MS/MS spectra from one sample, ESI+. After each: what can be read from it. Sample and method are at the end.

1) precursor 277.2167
79.054/17% = C6H7+
81.070/20% = C6H9+
93.070/27% = C7H9+
95.086/24% = C7H11+
107.086/29% = C8H11+
109.101/14% = C8H13+
121.101/25%
135.117/36% = C10H15+
149.133/22% = C11H17+
277.217/100% = C18H29O2+ precursor
Result: Composition C18H29O2+; not identified further. Possibly formed in the source. It comes off at 8.6 min.

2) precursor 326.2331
67.055/79% = C5H7+
93.070/25% = C7H9+
95.086/39% = C7H11+
109.101/42% = C8H13+
119.086/26% = C9H11+
136.112/100% = C9H14N+
154.123/34% = C9H16NO+
290.212/34% = C18H28NO2+
308.224/31%
326.234/25% = C18H32NO4+ precursor
Result: C18H32NO4+; most likely C18H31NO4 as [M+H]+. No structure assigned. It comes off at 8.6 min.

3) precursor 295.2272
67.055/41% = C5H7+
81.070/41% = C6H9+
93.070/41% = C7H9+
95.086/46% = C7H11+
107.086/29% = C8H11+
109.101/35% = C8H13+
121.101/33%
137.096/33% = C9H13O+
277.217/100% = C18H29O2+
295.227/68% = C18H31O3+ precursor
Result: Composition C18H31O3+; not identified further. It comes off at 8.6 min.

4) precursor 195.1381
67.055/60% = C5H7+
81.070/100% = C6H9+
93.070/64% = C7H9+
95.086/36% = C7H11+
107.086/31% = C8H11+
133.101/43% = C10H13+
135.117/50% = C10H15+
149.133/47% = C11H17+
159.117/31% = C12H15+
195.138/49% = C12H19O2+ precursor
Result: Composition C12H19O2+; not identified further. It comes off at 8.6 min.

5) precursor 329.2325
71.086/34% = C5H11+
99.081/24% = C6H11O+
109.101/32% = C8H13+
139.112/47% = C9H15O+
155.107/23% = C9H15O2+
157.123/54% = C9H17O2+
173.118/22% = C9H17O3+
211.133/29% = C12H19O3+
293.211/100% = C18H29O3+
311.222/22% = C18H31O4+
Result: Composition C18H33O5+; not identified further. It comes off at 8.7 min.

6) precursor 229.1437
81.034/46% = C5H5O+
81.070/11% = C6H9+
83.086/37% = C6H11+
95.049/21% = C6H7O+
111.081/12% = C7H11O+
147.117/15% = C11H15+
157.101/15% = C12H13+
175.112/23% = C12H15O+
193.122/84% = C12H17O2+
211.133/100% = C12H19O3+
Result: C12H21O4+; most likely C12H20O4 as [M+H]+. No structure assigned. It comes off at 8.7 min.
Structure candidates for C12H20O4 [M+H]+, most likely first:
9,12-Dioxo-dodecanoic acid, O=CCCC(=O)CCCCCCCC(=O)O (18%)
7-(3-hydroxy-6-oxabicyclo[3.1.0]hexan-2-yl)heptanoic acid, O=C(O)CCCCCCC1C(O)CC2OC21 (4%)
not listed (78%)

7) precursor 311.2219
67.055/22% = C5H7+
71.086/49% = C5H11+
95.086/21% = C7H11+
99.081/31% = C6H11O+
109.101/30% = C8H13+
139.112/43% = C9H15O+
151.112/33% = C10H15O+
155.107/19% = C9H15O2+
275.201/24% = C18H27O2+
293.211/100% = C18H29O3+
Result: Composition C18H31O4+; not identified further. It comes off at 8.7 min.

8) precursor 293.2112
67.055/6% = C5H7+
71.086/17% = C5H11+
95.049/13% = C6H7O+
95.086/8% = C7H11+
99.081/12% = C6H11O+
107.086/10% = C8H11+
151.112/56% = C10H15O+
177.128/9% = C12H17O+
275.201/17% = C18H27O2+
293.211/100% = C18H29O3+ precursor
Result: Composition C18H29O3+; not identified further. Possibly formed in the source. Co-elutes with scan 5, which gives this ion as a fragment: possibly formed in the source. It comes off at 8.7 min.

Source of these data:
MS platform: Q Exactive
Sample: method: reverse phase C18, positive ESI, Q Exactive; extract: methanol-water 1:1; material: Tomato
Data set: Burger ingredients common human diet
MassIVE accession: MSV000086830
